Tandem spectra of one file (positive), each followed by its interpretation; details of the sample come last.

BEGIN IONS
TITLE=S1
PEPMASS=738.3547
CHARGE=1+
83.0494 50 C5H7O+
87.0442 27 C4H7O2+
101.0598 11 C5H9O2+
155.0704 100 C8H11O3+
169.0861 18 C9H13O3+
173.0811 15 C8H13O4+
191.0914 6 C8H15O5+
241.1071 9 C12H17O5+
259.1179 18 C12H19O6+
345.1545 10 C16H25O8+
END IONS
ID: C33H56NO17+; most likely C33H52O17 as [M+NH4]+. No structure assigned. Likely class: Carboxylic acids and derivatives. Observed at 9.7 min.

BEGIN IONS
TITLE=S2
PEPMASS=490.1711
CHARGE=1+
105.0336 31 C7H5O+
117.0700 20 C9H9+
134.0965 17
149.0236 23 C8H5O3+
193.0497 19 C10H9O4+
194.1178 42 C11H16NO2+
224.1073 26 C15H14NO+
403.1028 16 C20H19O9+ (C4H9NO lost)
429.1185 41 C22H21O9+ (C2H7NO lost)
473.1448 100 C24H25O10+ (NH3 lost)
END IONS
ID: Composition C24H28NO10+; not identified further. Likely class: Carboxylic acids and derivatives. Observed at 9.7 min.

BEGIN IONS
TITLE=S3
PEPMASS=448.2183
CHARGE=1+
87.0443 16 C4H7O2+
155.0705 100 C8H11O3+
173.0815 8 C8H13O4+
241.1069 11 C12H17O5+
259.1181 12 C12H19O6+ (C8H15NO4 lost)
285.2429 13 C17H33O3+ (C3HNO7 lost)
345.1552 9 C16H25O8+ (C4H9NO2 lost)
387.1910 10
405.2020 43
431.1935 5
END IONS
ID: C20H34NO10+; most likely C20H30O10 as [M+NH4]+. No structure assigned. Observed at 9.7 min.
Structure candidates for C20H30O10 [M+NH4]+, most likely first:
- CC1CC(=O)OC(C)CC(=O)OC(C)CC(=O)OC(C)CC(=O)OC(C)CC(=O)O1, p=0.44
- other, p=0.56

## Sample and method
Source given for the study: environmental samples
Acquired on: Q Exactive
Study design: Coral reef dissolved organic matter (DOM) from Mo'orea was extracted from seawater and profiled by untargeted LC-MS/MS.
Method: Q Exactive LC-MS/MS, PPL extract
Setting: coral reef, Mo'orea
Material: seawater DOM (PPL extract)
Dataset: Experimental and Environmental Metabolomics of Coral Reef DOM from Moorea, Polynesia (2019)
